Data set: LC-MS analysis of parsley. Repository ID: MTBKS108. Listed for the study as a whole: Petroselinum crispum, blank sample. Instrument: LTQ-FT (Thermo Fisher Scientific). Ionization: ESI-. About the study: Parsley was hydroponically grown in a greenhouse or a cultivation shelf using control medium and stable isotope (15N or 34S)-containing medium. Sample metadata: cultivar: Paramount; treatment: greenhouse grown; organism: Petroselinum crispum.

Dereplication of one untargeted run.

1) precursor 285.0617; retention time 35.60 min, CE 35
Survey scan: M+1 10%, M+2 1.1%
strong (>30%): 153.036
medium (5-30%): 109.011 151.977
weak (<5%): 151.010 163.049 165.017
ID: Formula C10H14ClF3N2O2 ([M-H]-), rings plus double bonds: 3. No structure assigned.

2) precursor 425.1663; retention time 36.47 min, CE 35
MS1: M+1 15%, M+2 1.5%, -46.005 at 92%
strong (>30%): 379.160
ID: Ion formula C17H29O12-; adduct and structure open. (p = 0.94)

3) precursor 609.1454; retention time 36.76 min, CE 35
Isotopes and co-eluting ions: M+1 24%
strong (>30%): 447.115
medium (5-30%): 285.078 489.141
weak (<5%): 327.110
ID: Ion formula C27H29O16-; adduct and structure open. (p = 0.97)

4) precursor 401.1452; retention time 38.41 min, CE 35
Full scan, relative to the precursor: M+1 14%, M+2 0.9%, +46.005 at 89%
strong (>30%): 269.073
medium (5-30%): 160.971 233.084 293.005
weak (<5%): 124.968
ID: C20H22FN4O2S- fits the precursor and fragments; [M-H]- of C20H23FN4O2S. Structure not assigned.

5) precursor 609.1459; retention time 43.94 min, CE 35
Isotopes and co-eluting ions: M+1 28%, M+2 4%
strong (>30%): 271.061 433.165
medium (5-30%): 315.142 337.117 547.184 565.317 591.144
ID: Ion formula C27H29O16-; adduct and structure open. (p = 0.91)

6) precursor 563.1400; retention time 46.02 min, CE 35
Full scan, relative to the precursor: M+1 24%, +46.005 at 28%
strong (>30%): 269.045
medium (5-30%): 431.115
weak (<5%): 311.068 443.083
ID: C26H27O14-; most likely C26H28O14 as [M-H]-. No structure assigned. (p = 0.76).
Candidates for C26H28O14 [M-H]-, with the chance of each: Apiin, O=c1cc(-c2ccc(O)cc2)oc2cc(OC3OC(CO)C(O)C(O)C3OC3OCC(O)(CO)C3O)cc(O)c12: 26%; O=c1cc(-c2ccc(O)cc2)oc2cc(OC3OC(CO)C(OC4OCC(O)(CO)C4O)C(O)C3O)cc(O)c12: 7%; O=c1cc(-c2ccc(OC3OC(CO)C(OC4OC(CO)C(O)C4O)C(O)C3O)cc2)oc2cc(O)cc(O)c12: 6%; lucidin 3-O-beta-primveroside, O=C1c2ccccc2C(=O)c2c1cc(OC1OC(COC3OCC(O)C(O)C3O)C(O)C(O)C1O)c(CO)c2O: 5%; O=c1cc(-c2ccc(O)cc2)oc2cc(OC3OC(CO)C(O)C(O)C3OC3OCC(O)C(O)C3O)cc(O)c12: 4%; other: 52%

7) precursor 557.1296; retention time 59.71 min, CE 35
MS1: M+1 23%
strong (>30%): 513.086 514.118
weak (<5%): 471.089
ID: Unassigned.

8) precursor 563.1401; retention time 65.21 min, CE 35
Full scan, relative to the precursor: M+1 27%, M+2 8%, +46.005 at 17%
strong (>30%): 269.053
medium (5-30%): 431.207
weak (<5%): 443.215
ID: C26H27O14-; most likely C26H28O14 as [M-H]-. No structure assigned. (p = 0.93).
Candidates for C26H28O14 [M-H]-, with the chance of each: Apiin, O=c1cc(-c2ccc(O)cc2)oc2cc(OC3OC(CO)C(O)C(O)C3OC3OCC(O)(CO)C3O)cc(O)c12: 20%; other: 80%

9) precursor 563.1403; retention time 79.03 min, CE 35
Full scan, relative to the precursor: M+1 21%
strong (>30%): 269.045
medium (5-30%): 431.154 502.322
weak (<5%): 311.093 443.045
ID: Ion formula C26H27O14-; adduct and structure open. (p = 0.93).
Candidates for C26H28O14 [M-H]-, with the chance of each: Apiin, O=c1cc(-c2ccc(O)cc2)oc2cc(OC3OC(CO)C(O)C(O)C3OC3OCC(O)(CO)C3O)cc(O)c12: 30%; O=c1cc(-c2ccc(O)cc2)oc2cc(OC3OC(CO)C(OC4OCC(O)(CO)C4O)C(O)C3O)cc(O)c12: 4%; O=c1cc(-c2ccc(OC3OC(CO)C(OC4OC(CO)C(O)C4O)C(O)C3O)cc2)oc2cc(O)cc(O)c12: 4%; lucidin 3-O-beta-primveroside, O=C1c2ccccc2C(=O)c2c1cc(OC1OC(COC3OCC(O)C(O)C3O)C(O)C(O)C1O)c(CO)c2O: 3%; O=c1cc(-c2ccc(O)cc2)oc2cc(OC3OC(CO)C(O)C(O)C3OC3OCC(O)C(O)C3O)cc(O)c12: 3%; other: 56%

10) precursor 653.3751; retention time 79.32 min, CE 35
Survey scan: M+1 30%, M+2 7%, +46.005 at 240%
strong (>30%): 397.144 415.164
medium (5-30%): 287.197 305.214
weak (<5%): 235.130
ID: Formula only (level 4): C34H48F2N8O3, [M-H]-.

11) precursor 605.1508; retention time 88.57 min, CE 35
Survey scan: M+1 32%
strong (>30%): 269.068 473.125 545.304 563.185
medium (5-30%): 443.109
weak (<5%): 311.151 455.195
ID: Main product ions: 473.125 C27H21O8-, 269.068 C12H13O7-. Ion formula C28H29O15-; adduct and structure open. (p = 0.97)

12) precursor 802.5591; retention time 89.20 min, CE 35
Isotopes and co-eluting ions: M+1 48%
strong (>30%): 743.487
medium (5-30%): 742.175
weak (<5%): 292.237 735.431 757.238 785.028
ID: Ion formula C43H81NO10P-; adduct and structure open. (p = 0.92)

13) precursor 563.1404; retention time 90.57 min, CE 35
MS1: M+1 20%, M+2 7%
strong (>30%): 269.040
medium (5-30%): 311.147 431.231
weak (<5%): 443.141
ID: C26H27O14-; most likely C26H28O14 as [M-H]-. No structure assigned. (p = 0.92).
Candidates for C26H28O14 [M-H]-, with the chance of each: Apiin, O=c1cc(-c2ccc(O)cc2)oc2cc(OC3OC(CO)C(O)C(O)C3OC3OCC(O)(CO)C3O)cc(O)c12: 30%; 7-O-[beta-arabinopyranosyl-(1->6)-glucosyl]apigenin, O=c1cc(-c2ccc(O)cc2)oc2cc(OC3OC(COC4OCC(O)C(O)C4O)C(O)C(O)C3O)cc(O)c12: 4%; Ambocin, O=c1c(-c2ccc(O)cc2)coc2cc(OC3OC(COC4OCC(O)(CO)C4O)C(O)C(O)C3O)cc(O)c12: 3%; O=c1cc(-c2ccc(O)cc2)oc2cc(OC3OC(CO)C(OC4OCC(O)(CO)C4O)C(O)C3O)cc(O)c12: 3%; O=c1cc(-c2ccc(O)cc2)oc2cc(OC3OC(CO)C(O)C(O)C3OC3OCC(O)C(O)C3O)cc(O)c12: 3%; other: 57%
